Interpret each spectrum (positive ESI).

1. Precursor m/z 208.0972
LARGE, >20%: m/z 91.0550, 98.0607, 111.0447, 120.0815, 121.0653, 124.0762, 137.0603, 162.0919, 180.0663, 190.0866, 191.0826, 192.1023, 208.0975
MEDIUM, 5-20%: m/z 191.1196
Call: Ion formula C11H14NO3+; adduct and structure open. Estimated probability 0.99. Elutes at 189 s.
Peak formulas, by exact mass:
91.0550: C7H7+
98.0607: C5H8NO+
111.0447: C6H7O2+ (C5H7NO lost)
120.0815: C8H10N+ (C3H4O3 lost)
121.0653: C8H9O+ (C3H5NO2 lost)
124.0762: C7H10NO+ (C4H4O2 lost)
137.0603: C8H9O2+ (C3H5NO lost)
162.0919: C10H12NO+ (CH2O2 lost)
180.0663: C9H10NO3+ (C2H4 lost)
190.0866: C11H12NO2+ (H2O lost)
208.0975: C11H14NO3+ (precursor)

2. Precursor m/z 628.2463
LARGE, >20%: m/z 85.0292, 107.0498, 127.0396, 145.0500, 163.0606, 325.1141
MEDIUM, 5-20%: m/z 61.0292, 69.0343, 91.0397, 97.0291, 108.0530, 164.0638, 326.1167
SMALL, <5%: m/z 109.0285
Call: Ion formula C25H42NO17+; adduct and structure open. Likely class: Organooxygen compounds. Estimated probability 1.00. Elutes at 190 s.
Peak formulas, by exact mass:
61.0292: C2H5O2+
69.0343: C4H5O+
85.0292: C4H5O2+
91.0397: C3H7O3+
97.0291: C5H5O2+
107.0498: C7H7O+
109.0285: C6H5O2+
127.0396: C6H7O3+
145.0500: C6H9O4+
163.0606: C6H11O5+
325.1141: C12H21O10+

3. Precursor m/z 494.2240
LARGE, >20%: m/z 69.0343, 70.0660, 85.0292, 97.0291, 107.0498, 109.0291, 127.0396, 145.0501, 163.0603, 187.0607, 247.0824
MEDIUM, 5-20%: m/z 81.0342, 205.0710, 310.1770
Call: Ion formula C21H36NO12+; adduct and structure open. Estimated probability 0.97. Elutes at 190 s.
Peak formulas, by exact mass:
69.0343: C4H5O+
81.0342: C5H5O+
85.0292: C4H5O2+
97.0291: C5H5O2+
107.0498: C7H7O+
109.0291: C6H5O2+
127.0396: C6H7O3+
145.0501: C6H9O4+
163.0603: C6H11O5+
187.0607: C8H11O5+
205.0710: C8H13O6+
247.0824: C10H15O7+

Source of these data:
Species: Cyrtopodium glutiniferum
Instrument: Q Exactive Plus
Preparation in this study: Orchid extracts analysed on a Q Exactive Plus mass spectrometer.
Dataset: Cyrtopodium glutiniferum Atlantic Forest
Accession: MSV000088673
